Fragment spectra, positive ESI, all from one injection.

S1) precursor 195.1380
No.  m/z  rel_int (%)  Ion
1  135.1169  100  C10H15+ loss of C2H4O2
2  93.0704  32  C7H9+
3  177.1274  26  C12H17O+ loss of H2O
4  81.0705  24  C6H9+
5  107.0859  24  C8H11+ loss of C4H8O2
6  95.0860  23  C7H11+
7  195.1377  15  C12H19O2+ (precursor)
8  149.1325  13  C11H17+ loss of CH2O2
9  159.1170  13  C12H15+ loss of 2 H2O
10  136.1203  12
11  133.1013  11
12  121.1014  9
13  79.0549  6  C6H7+
14  67.0549  6  C5H7+
Best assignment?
The ion is C12H19O2+. Confidence 1.00. Retention time: 9.3 min.

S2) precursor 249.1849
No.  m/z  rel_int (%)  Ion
1  249.1849  100  C16H25O2+ (precursor)
2  203.1795  13  C15H23+ loss of CH2O2
3  147.1169  13  C11H15+
4  95.0860  11  C7H11+
5  69.0706  10  C5H9+
6  107.0860  10  C8H11+
7  119.0858  10  C9H11+
8  133.1012  10
9  109.1015  8  C8H13+
10  189.1640  8  C14H21+ loss of C2H4O2
11  121.1014  8
12  81.0705  8  C6H9+
13  231.1744  7  C16H23O+ loss of H2O
14  153.0910  7  C9H13O2+ loss of C7H12
Identity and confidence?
The ion is C16H25O2+. Confidence 1.00. Retention time: 8.9 min.

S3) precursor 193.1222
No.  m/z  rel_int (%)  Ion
1  147.1168  100  C11H15+ loss of CH2O2
2  105.0702  38  C8H9+ loss of C4H8O2
3  107.0858  28  C8H11+ loss of C4H6O2
4  193.1221  28  C12H17O2+ (precursor)
5  133.1012  25
6  175.1118  23  C12H15O+ loss of H2O
7  119.0857  22  C9H11+ loss of C3H6O2
8  149.0961  21  C10H13O+ loss of C2H4O
9  93.0703  17  C7H9+
10  151.1118  14  C10H15O+ loss of C2H2O
11  148.1201  13
12  180.0932  10
13  69.0341  9  C4H5O+
14  165.1273  9  C11H17O+ loss of CO
Best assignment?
The ion is C12H17O2+. Confidence 1.00. Retention time: 8.6 min.

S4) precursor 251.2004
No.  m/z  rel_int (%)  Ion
1  191.1793  100  C14H23+ loss of C2H4O2
2  95.0860  27  C7H11+
3  109.1015  24  C8H13+
4  192.1828  17
5  233.1899  15  C16H25O+ loss of H2O
6  121.1014  13
7  251.2004  13  C16H27O2+ (precursor)
8  135.1169  12  C10H15+
9  81.0704  11  C6H9+
10  107.0859  10  C8H11+
11  137.1326  10  C10H17+
12  215.1794  10  C16H23+ loss of 2 H2O
13  123.1170  9  C9H15+
14  189.1638  7  C14H21+ loss of C2H6O2
What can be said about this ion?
Ion C16H27O2+, likely [M+H]+ of C16H26O2; structure open. Confidence 0.97. Retention time: 9.3 min.
Possible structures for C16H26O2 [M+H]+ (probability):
- Sclareolide, CC1(C)CCCC2(C)C1CCC1(C)OC(=O)CC12 0.38
- CC1CCC2C(C)(C)CCCC23CC(=O)OC13C 0.04
- CC1CC2C(C)(C)CCCC2(C)C2CC(=O)OC12 0.04
- CC1CCCC2(C)C1CCC(C)C21CCC(=O)O1 0.03
- something else 0.51

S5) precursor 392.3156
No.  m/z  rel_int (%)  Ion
1  74.0970  100
2  57.0706  11  C4H9+
3  353.2085  8
4  392.3142  8  C24H42NO3+ (precursor)
5  133.1012  8
6  75.1003  4
7  236.1618  4
8  109.1014  4
9  95.0860  3
10  149.0959  3
11  81.0705  3
12  69.0705  2
13  107.0858  2
14  91.0546  2
Annotation?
The ion is C24H42NO3+. Confidence 0.98. Retention time: 9.4 min.

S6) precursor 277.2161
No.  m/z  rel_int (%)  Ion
1  93.0703  100  C7H9+
2  277.2161  78  C18H29O2+ (precursor)
3  81.0704  65  C6H9+
4  79.0548  60  C6H7+
5  107.0858  55  C8H11+
6  67.0549  49  C5H7+
7  69.0705  44  C5H9+
8  95.0859  42  C7H11+
9  105.0702  30  C8H9+
10  121.1014  29
11  55.0549  28  C4H7+
12  135.1170  27  C10H15+
13  147.1169  25  C11H15+
14  95.0496  23  C6H7O+
Best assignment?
The ion is C18H29O2+. Confidence 1.00. Retention time: 9.4 min.

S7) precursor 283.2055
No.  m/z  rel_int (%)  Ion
1  225.1636  100  C17H21+ loss of C3H6O
2  283.2051  64  C20H27O+ (precursor)
3  227.1429  42  C16H19O+ loss of C4H8
4  175.1118  37  C12H15O+
5  169.1012  32  C13H13+
6  95.0859  26  C7H11+
7  109.1015  24  C8H13+
8  131.0856  24  C10H11+
9  183.1168  22  C14H15+
10  145.1012  21  C11H13+
11  69.0705  21  C5H9+
12  197.1324  19  C15H17+ loss of C5H10O
13  81.0704  18  C6H9+
14  267.2101  17
What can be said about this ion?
The ion is C20H27O+. Confidence 1.00. Retention time: 9.3 min.

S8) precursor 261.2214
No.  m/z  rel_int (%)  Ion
1  191.1796  100  C14H23+ loss of C4H6O
2  95.0861  74  C7H11+
3  121.1013  67
4  107.0859  60  C8H11+
5  109.1016  57  C8H13+
6  81.0705  54  C6H9+
7  69.0706  43  C5H9+
8  135.1168  42  C10H15+
9  149.1323  37  C11H17+
10  93.0704  37  C7H9+
11  175.1483  33  C13H19+ loss of C5H10O
12  147.1171  32  C11H15+
13  123.1173  31  C9H15+
14  161.1328  29  C12H17+
What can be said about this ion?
The ion is C18H29O+. Likely class: Fatty Acyls. Confidence 1.00. Retention time: 9.2 min.

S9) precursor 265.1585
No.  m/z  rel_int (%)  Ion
1  195.1167  100  C15H15+ loss of C4H6O
2  265.1584  43  C19H21O+ (precursor)
3  247.1481  22  C19H19+ loss of H2O
4  232.1245  20  C18H16+•
5  196.1201  18
6  207.1167  11  C16H15+ loss of C3H6O
7  250.1349  10
8  225.1271  8  C16H17O+ loss of C3H4
9  221.1324  6  C17H17+ loss of C2H4O
10  222.1395  6
11  223.1470  6
12  248.1515  5
13  95.0859  5  C7H11+
14  217.1011  5  C17H13+ loss of C2H8O
Annotation?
The ion is C19H21O+. Confidence 0.99. Retention time: 9.4 min.

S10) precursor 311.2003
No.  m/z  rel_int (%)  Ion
1  251.1792  100  C19H23+ loss of C2H4O2
2  252.1828  24
3  209.1325  21  C16H17+
4  311.2000  14  C21H27O2+ (precursor)
5  189.0911  10  C12H13O2+
6  195.1168  10  C15H15+
7  203.1065  10  C13H15O2+
8  171.1168  10  C13H15+
9  285.1842  9
10  81.0704  8  C6H9+
11  229.1219  7  C15H17O2+ loss of C6H10
12  169.1012  6  C13H13+
13  165.0906  6  C10H13O2+
14  95.0860  6  C7H11+
What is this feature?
The ion is C21H27O2+. Likely class: Prenol lipids. Confidence 1.00. Retention time: 8.6 min.

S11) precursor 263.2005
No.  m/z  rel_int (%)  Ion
1  121.1013  100
2  95.0859  82  C7H11+
3  109.1014  62  C8H13+
4  97.0652  52  C6H9O+
5  81.0704  52  C6H9+
6  177.1637  47  C13H21+ loss of C4H6O2
7  123.1169  39  C9H15+
8  107.0858  38  C8H11+
9  137.1324  37  C10H17+
10  163.1481  34  C12H19+
11  217.1950  32  C16H25+ loss of CH2O2
12  93.0703  30  C7H9+
13  69.0705  30  C5H9+
14  263.2002  29  C17H27O2+ (precursor)
What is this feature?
The ion is C17H27O2+. Confidence 1.00. Retention time: 9.3 min.

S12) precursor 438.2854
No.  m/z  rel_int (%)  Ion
1  74.0971  100
2  57.0706  11  C4H9+
3  75.1003  8
4  285.2220  7  C20H29O+
5  89.0603  7
6  81.0704  6  C6H9+
7  95.0861  6  C7H11+
8  107.0859  6  C8H11+
9  109.1015  5  C8H13+
10  93.0705  5  C7H9+
11  133.1011  5
12  69.0704  4  C5H9+
13  121.1013  4
14  192.1825  3
What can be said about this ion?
The ion is C24H40NO6+. Confidence 0.99. Retention time: 9.1 min.

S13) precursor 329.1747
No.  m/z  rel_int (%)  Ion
1  209.0962  100  C15H13O+
2  251.1430  80  C18H19O+ loss of C2H6O3
3  252.1464  19
4  181.1012  19  C14H13+
5  210.0995  18
6  271.2054  15
7  173.1325  7  C13H17+
8  253.1945  6
9  269.1897  5
10  145.1014  4
11  182.1046  3
12  171.1171  3
13  272.2088  3
14  243.2105  3
Which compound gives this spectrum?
The ion is C20H25O4+. Confidence 1.00. Retention time: 9.1 min.

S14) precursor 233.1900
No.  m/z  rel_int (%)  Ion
1  233.1899  100  C16H25O+ (precursor)
2  215.1794  83  C16H23+ loss of H2O
3  119.0857  64  C9H11+
4  189.1637  56  C14H21+ loss of C2H4O
5  175.1481  50  C13H19+ loss of C3H6O
6  95.0860  48  C7H11+
7  159.1168  47  C12H15+ loss of C4H10O
8  109.1015  38  C8H13+
9  173.1325  29  C13H17+ loss of C3H8O
10  121.1013  26
11  123.1169  26  C9H15+
12  133.1012  25
13  107.0859  24  C8H11+
14  145.1012  24  C11H13+ loss of C5H12O
What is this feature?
The ion is C16H25O+. Confidence 1.00. Retention time: 9.3 min.

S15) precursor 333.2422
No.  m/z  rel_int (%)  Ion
1  301.2161  100  C20H29O2+ loss of CH4O
2  123.1170  65  C9H15+
3  121.1014  62
4  273.2211  56  C19H29O+ loss of C2H4O2
5  165.1274  53  C11H17O+
6  109.1015  49  C8H13+
7  255.2106  46  C19H27+ loss of C2H6O3
8  151.1118  29  C10H15O+
9  333.2415  28  C21H33O3+ (precursor)
10  125.0963  23  C8H13O+
11  147.1170  22  C11H15+
12  95.0860  22  C7H11+
13  135.1170  22  C10H15+
14  107.0859  20  C8H11+
Which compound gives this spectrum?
Ion C21H33O3+, likely [M+H]+ of C21H32O3; structure open. Confidence 0.84. Retention time: 9.3 min.
Possible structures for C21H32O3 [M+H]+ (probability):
- COC(=O)C1(C)CCCC2(C)C3CCC(C(C)C)C(=O)C3=CCC12 0.07
- C=CC1(C)CCC2C3(C)CCCC(C)(C(=O)OC)C3CC3OC32C1 0.05
- Isosteviol, methyl ester, COC(=O)C1(C)CCCC2(C)C3CCC4(C)CC3(CCC12)CC4=O 0.04
- C=CC1(C)CCC2(CCC3C(C)(C(=O)OC)CCCC3(C)C2=O)C1 0.04
- C=CC1(C)CC23CCC4C(C)(C(=O)OC)CCCC4(C)C2CC1O3 0.04
- something else 0.76

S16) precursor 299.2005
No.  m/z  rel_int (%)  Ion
1  149.0962  100  C10H13O+
2  189.1274  89  C13H17O+
3  147.0805  79  C10H11O+
4  109.1015  68  C8H13+
5  299.2002  54  C20H27O2+ (precursor)
6  201.1275  25  C14H17O+ loss of C6H10O
7  95.0860  23  C7H11+
8  175.1119  22  C12H15O+
9  253.1949  19  C19H25+ loss of CH2O2
10  123.1171  18  C9H15+
11  271.2054  17  C19H27O+ loss of CO
12  107.0859  16  C8H11+
13  81.0705  16  C6H9+
14  173.0963  15  C12H13O+
Annotation?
The ion is C20H27O2+. Likely class: Prenol lipids. Confidence 1.00. Retention time: 9.3 min.

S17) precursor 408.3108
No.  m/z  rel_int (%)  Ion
1  74.0970  100  C4H12N+
2  62.9823  12
3  57.0706  10  C4H9+
4  219.7962  7
5  109.1012  4  C8H13+
6  75.1002  4
7  95.0861  3
8  145.0239  2
9  80.9485  2
10  131.0078  2
11  175.0341  2
12  143.0856  2
13  303.3344  2
14  93.0704  2
Which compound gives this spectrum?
The ion is C24H42NO4+. Confidence 0.95. Retention time: 8.7 min.

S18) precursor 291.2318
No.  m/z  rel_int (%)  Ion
1  81.0704  100  C6H9+
2  95.0860  64  C7H11+
3  107.0859  58  C8H11+
4  149.1325  50  C11H17+
5  109.1015  45  C8H13+
6  123.1170  43  C9H15+
7  121.1014  41
8  93.0704  40  C7H9+
9  135.1169  34  C10H15+
10  119.0857  32  C9H11+
11  255.2107  32  C19H27+ loss of 2 H2O
12  133.1012  29
13  69.0705  28  C5H9+
14  147.1169  28  C11H15+
Identity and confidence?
The ion is C19H31O2+. Confidence 1.00. Retention time: 9.3 min.

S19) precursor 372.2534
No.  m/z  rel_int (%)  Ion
1  253.1950  100  C19H25+
2  254.1984  23
3  211.1482  19  C16H19+
4  159.1169  9  C12H15+
5  60.0451  9  C2H6NO+
6  74.0970  9  C4H12N+
7  155.0856  9  C12H11+
8  313.2159  8
9  197.1326  6  C15H17+
10  173.1327  6  C13H17+
11  281.1905  5  C20H25O+ loss of C3H9NO2
12  212.1518  4
13  183.1170  4
14  95.0860  3
Identity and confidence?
The ion is C23H34NO3+. Confidence 0.93. Retention time: 9.0 min.

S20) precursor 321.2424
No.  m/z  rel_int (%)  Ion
1  95.0860  100  C7H11+
2  81.0705  89  C6H9+
3  109.1015  82  C8H13+
4  121.1014  65
5  107.0859  65  C8H11+
6  123.1171  63  C9H15+
7  69.0705  59  C5H9+
8  135.1170  52  C10H15+
9  163.1483  48  C12H19+
10  321.2410  48  C20H33O3+ (precursor)
11  119.0858  47  C9H11+
12  303.2317  47  C20H31O2+ loss of H2O
13  93.0704  46  C7H9+
14  147.1170  43  C11H15+
Best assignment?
The ion is C20H33O3+. Confidence 1.00. Retention time: 9.3 min.

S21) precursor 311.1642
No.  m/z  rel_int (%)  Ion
1  265.1585  100  C19H21O+ loss of CH2O2
2  283.1691  84  C19H23O2+ loss of CO
3  223.1115  70  C16H15O+ loss of C4H8O2
4  222.1038  25  C16H14O+•
5  266.1620  23
6  284.1725  18
7  267.1739  18  C19H23O+ loss of CO2
8  224.1159  16
9  195.1169  16  C15H15+
10  225.1275  16  C16H17O+ loss of C4H6O2
11  311.1636  11  C20H23O3+ (precursor)
12  250.1349  7
13  208.0881  6
14  209.0953  5
Annotation?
The ion is C20H23O3+. Confidence 0.97. Retention time: 9.1 min.

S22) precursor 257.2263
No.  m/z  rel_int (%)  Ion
1  257.2259  100  C19H29+ (precursor)
2  133.1012  78
3  201.1637  48  C15H21+ loss of C4H8
4  95.0859  39  C7H11+
5  187.1480  32  C14H19+ loss of C5H10
6  159.1168  28  C12H15+ loss of C7H14
7  173.1324  28  C13H17+ loss of C6H12
8  109.1014  27  C8H13+
9  145.1012  26  C11H13+
10  119.0857  26  C9H11+
11  121.1013  24
12  81.0704  24  C6H9+
13  161.1325  24  C12H17+ loss of C7H12
14  105.0702  23  C8H9+
Identity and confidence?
The ion is C19H29+. Confidence 1.00. Retention time: 9.3 min.

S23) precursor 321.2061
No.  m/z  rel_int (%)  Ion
1  261.1849  100  C17H25O2+ loss of C2H4O2
2  123.1172  60  C9H15+
3  243.1740  49  C17H23O+ loss of C2H6O3
4  225.1636  24  C17H21+ loss of C2H8O4
5  135.1169  24  C10H15+
6  159.1168  22  C12H15+
7  262.1883  22
8  95.0859  21  C7H11+
9  303.1956  20  C19H27O3+ loss of H2O
10  139.0756  17  C8H11O2+
11  93.0702  16  C7H9+
12  147.1169  16  C11H15+
13  215.1801  15  C16H23+
14  175.1115  15  C12H15O+
Best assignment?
Ion C19H29O4+, likely [M+H]+ of C19H28O4; structure open. Confidence 0.94. Retention time: 8.5 min.

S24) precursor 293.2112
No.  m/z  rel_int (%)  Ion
1  81.0705  100  C6H9+
2  95.0859  57  C7H11+
3  93.0704  51  C7H9+
4  69.0706  50  C5H9+
5  107.0860  49  C8H11+
6  67.0549  40  C5H7+
7  79.0548  39  C6H7+
8  275.2010  35  C18H27O2+ loss of H2O
9  135.0807  35  C9H11O+
10  121.1015  35
11  119.0859  34  C9H11+
12  107.0496  33  C7H7O+
13  133.1015  32
14  109.1014  32  C8H13+
Which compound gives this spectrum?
The ion is C18H29O3+. Likely class: Fatty Acyls. Confidence 1.00. Retention time: 9.1 min.

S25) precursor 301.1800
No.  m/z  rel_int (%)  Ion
1  241.1586  100  C17H21O+ loss of C2H4O2
2  181.0858  27  C10H13O3+
3  173.1325  24  C13H17+
4  242.1618  23
5  243.1743  21  C17H23O+ loss of C2H2O2
6  133.1014  20
7  171.1166  16  C13H15+
8  121.1014  14
9  95.0860  13  C7H11+
10  109.1016  13  C8H13+
11  255.2107  12
12  107.0858  12  C8H11+
13  157.1011  12  C12H13+
14  187.1118  11  C13H15O+
Identity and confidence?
The ion is C19H25O3+. Confidence 0.95. Retention time: 8.7 min.

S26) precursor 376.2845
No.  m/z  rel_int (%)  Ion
1  255.2107  100  C19H27+
2  74.0970  94
3  109.1015  62  C8H13+
4  173.1325  43  C13H17+
5  133.1012  39
6  295.2419  35  C22H31+ loss of CH7NO3
7  159.1168  33  C12H15+
8  149.1326  26  C11H17+
9  256.2140  24
10  313.2524  20  C22H33O+ loss of CH5NO2
11  95.0860  18  C7H11+
12  147.1169  18  C11H15+
13  185.1325  17  C14H17+
14  123.1170  12  C9H15+
What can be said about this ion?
The ion is C23H38NO3+. Confidence 1.00. Retention time: 9.4 min.

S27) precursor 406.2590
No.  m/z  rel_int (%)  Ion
1  74.0970  100  C4H12N+
2  57.0706  10  C4H9+
3  75.1003  4
4  109.1012  3
5  335.2206  3
6  81.0701  2
7  95.0857  2
Annotation?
The ion is C23H36NO5+. This ion alone may not settle the call. Confidence 0.94. Retention time: 9.1 min.

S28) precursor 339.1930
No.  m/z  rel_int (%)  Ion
1  339.1925  100  C20H28NaO3+ (precursor)
2  95.0859  5  C7H11+
3  69.0705  5  C5H9+
4  81.0705  5  C6H9+
5  321.1833  5  C20H26NaO2+ loss of H2O
6  83.0861  5  C6H11+
7  109.1014  4  C8H13+
8  107.0857  4  C8H11+
9  121.1015  3
10  123.1170  3  C9H15+
11  119.0857  3  C9H11+
12  133.1011  3
13  159.1164  3  C12H15+
14  57.0705  2  C4H9+
What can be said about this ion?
Ion C20H28NaO3+, likely [M+Na]+ of C20H28O3; structure open. Confidence 0.99. Retention time: 9.3 min.

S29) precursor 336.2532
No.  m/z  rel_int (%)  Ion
1  191.1794  100  C14H23+
2  301.2160  61  C20H29O2+ loss of H2O + NH3
3  109.1015  49  C8H13+
4  123.1170  48  C9H15+
5  95.0860  31  C7H11+
6  81.0705  25  C6H9+
7  135.1169  25  C10H15+
8  121.1014  21
9  255.2106  19  C19H27+ loss of CH7NO3
10  302.2194  17
11  107.0859  16  C8H11+
12  147.1169  16  C11H15+
13  133.1014  16
14  192.1829  15
Annotation?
The ion is C20H34NO3+. Confidence 1.00. Retention time: 9.3 min.

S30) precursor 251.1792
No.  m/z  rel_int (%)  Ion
1  251.1791  100  C19H23+ (precursor)
2  195.1167  49  C15H15+ loss of C4H8
3  209.1323  46  C16H17+ loss of C3H6
4  169.1011  23  C13H13+ loss of C6H10
5  196.1224  15
6  181.1011  13  C14H13+ loss of C5H10
7  81.0704  12  C6H9+
8  236.1557  12  C18H20+•
9  223.1478  12  C17H19+ loss of C2H4
10  171.1168  12  C13H15+ loss of C6H8
11  183.1168  11  C14H15+ loss of C5H8
12  210.1363  10
13  95.0859  9  C7H11+
14  157.1011  9  C12H13+ loss of C7H10
What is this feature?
The ion is C19H23+. Confidence 0.94. Retention time: 8.6 min.

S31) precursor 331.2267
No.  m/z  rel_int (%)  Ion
1  271.2055  100  C19H27O+ loss of C2H4O2
2  173.1326  56  C13H17+
3  331.2285  34  C21H31O3+ (precursor)
4  253.1952  33  C19H25+ loss of C2H6O3
5  145.1012  32  C11H13+
6  272.2085  27
7  81.0704  25  C6H9+
8  159.1169  23  C12H15+
9  197.1328  23  C15H17+
10  171.1172  23  C13H15+
11  147.1170  22  C11H15+
12  95.0860  20  C7H11+
13  109.1016  20  C8H13+
14  211.1483  19  C16H19+
Annotation?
The ion is C21H31O3+. Confidence 1.00. Retention time: 8.5 min.

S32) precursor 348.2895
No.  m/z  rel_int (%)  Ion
1  121.1014  100
2  109.1015  91  C8H13+
3  95.0860  84  C7H11+
4  81.0704  71  C6H9+
5  107.0859  65  C8H11+
6  147.1169  61  C11H15+
7  135.1169  57  C10H15+
8  133.1013  55
9  123.1170  52  C9H15+
10  113.0963  50  C7H13O+
11  289.2165  47  C19H29O2+ loss of C3H9N
12  119.0858  45  C9H11+
13  93.0704  42  C7H9+
14  149.1326  41  C11H17+
Identity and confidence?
The ion is C22H38NO2+. Confidence 0.96. Retention time: 9.4 min.

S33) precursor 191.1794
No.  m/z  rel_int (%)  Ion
1  191.1793  100  C14H23+ (precursor)
2  135.1168  77  C10H15+ loss of C4H8
3  95.0859  61  C7H11+ loss of C7H12
4  121.1013  58
5  109.1015  52  C8H13+ loss of C6H10
6  107.0859  42  C8H11+ loss of C6H12
7  149.1325  34  C11H17+ loss of C3H6
8  69.0705  29  C5H9+
9  147.1168  28  C11H15+ loss of C3H8
10  93.0703  25  C7H9+ loss of C7H14
11  83.0861  17  C6H11+
12  81.0704  16  C6H9+
13  105.0702  10  C8H9+ loss of C6H14
14  133.1013  9
Annotation?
The ion is C14H23+. Confidence 1.00. Retention time: 9.4 min.

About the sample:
Source given for the study: environmental samples
Mass spectrometer: Q Exactive HF
Preparation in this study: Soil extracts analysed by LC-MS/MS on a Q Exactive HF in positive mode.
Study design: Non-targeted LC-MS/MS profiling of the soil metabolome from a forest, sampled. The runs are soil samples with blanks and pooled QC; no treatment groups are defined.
Sample metadata: method: positive mode LC-MS/MS, Q Exactive HF; material: forest soil; setting: forest
Dataset: Tuebingen Forest Soil Meta-Metabolome
Repository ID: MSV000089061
